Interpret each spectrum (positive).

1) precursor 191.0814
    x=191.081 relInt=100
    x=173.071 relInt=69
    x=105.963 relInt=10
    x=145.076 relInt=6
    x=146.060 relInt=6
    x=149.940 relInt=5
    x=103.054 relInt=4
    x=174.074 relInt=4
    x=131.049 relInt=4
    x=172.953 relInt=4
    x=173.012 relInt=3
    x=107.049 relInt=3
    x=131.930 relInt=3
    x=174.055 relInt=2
Ion C10H11N2O2+, likely [M+H]+ of C10H10N2O2; structure open. Estimated probability 0.88. It comes off at 28 s.
Fragment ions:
- m/z 191.081 precursor
- m/z 173.071 C10H9N2O+ (H2O lost)
- m/z 146.060 C9H8NO+ (CH3NO lost)
- m/z 145.076 C9H9N2+ (CH2O2 lost)
- m/z 131.049 C9H7O+ (CH4N2O lost)
- m/z 107.049 C7H7O+ (C3H4N2O lost)
- m/z 103.054 C8H7+ (C2H4N2O2 lost)
Possible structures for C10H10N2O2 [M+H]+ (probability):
- Procodazole, O=C(O)CCc1nc2ccccc2[nH]1: 0.23
- 2-[(1S)-1-hydroxyethyl]-1H-quinazolin-4-one, CC(O)c1nc(O)c2ccccc2n1: 0.03
- none of these: 0.74

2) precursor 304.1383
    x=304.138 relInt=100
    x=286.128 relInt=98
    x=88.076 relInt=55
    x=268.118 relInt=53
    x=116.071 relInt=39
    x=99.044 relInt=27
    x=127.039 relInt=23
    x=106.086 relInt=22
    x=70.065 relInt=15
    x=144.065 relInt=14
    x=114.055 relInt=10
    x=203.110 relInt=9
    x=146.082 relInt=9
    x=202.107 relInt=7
Ion formula probably C13H22NO7+. Estimated probability 0.83. It comes off at 28 s.
Fragment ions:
- m/z 304.138 precursor
- m/z 286.128 C13H20NO6+ (H2O lost)
- m/z 268.118 C13H18NO5+ (2 H2O lost)
- m/z 202.107 C9H16NO4+
- m/z 146.082 C6H12NO3+
- m/z 144.065 C6H10NO3+
- m/z 127.039 C6H7O3+
- m/z 116.071 C5H10NO2+
- m/z 114.055 C5H8NO2+
- m/z 106.086 C4H12NO2+
- m/z 99.044 C5H7O2+
- m/z 88.076 C4H10NO+
- m/z 70.065 C4H8N+
Possible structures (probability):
- CC1OC(O)C(O)C(O)C1NC1C=C(CO)C(O)C(O)C1O as [M+H-H2O]+: 0.20
- Mycosporine glutamicol, COC1=C(NC(CO)CCC(=O)O)CC(O)(CO)CC1=O as [M+H]+: 0.17
- OCC1=CC(NC2C(O)CC3OCC2O3)C(O)C(O)C1O as [M+H]+: 0.03
- none of these: 0.60

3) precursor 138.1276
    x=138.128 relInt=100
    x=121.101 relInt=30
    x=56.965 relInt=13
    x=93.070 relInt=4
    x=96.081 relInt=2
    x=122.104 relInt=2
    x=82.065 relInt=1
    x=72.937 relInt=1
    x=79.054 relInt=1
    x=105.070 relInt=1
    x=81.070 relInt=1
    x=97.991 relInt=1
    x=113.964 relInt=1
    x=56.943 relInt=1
Ion formula C9H16N+; adduct and structure open. Estimated probability 0.95. It comes off at 29 s.
Fragment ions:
- m/z 138.128 precursor
- m/z 121.101 C9H13+ (NH3 lost)
- m/z 96.081 C6H10N+ (C3H6 lost)
- m/z 93.070 C7H9+ (C2H7N lost)
- m/z 82.065 C5H8N+ (C4H8 lost)

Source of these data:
Species: Mus musculus
MS platform: Q Exactive
Run details: strain: C57BL/6N; material: serum; extract: methanol-water (4:1); treatment: control (no sleep deprivation); method: C18 reverse phase, positive mode, Q Exactive; health: healthy
Data set: ONR Primary - plasma
MassIVE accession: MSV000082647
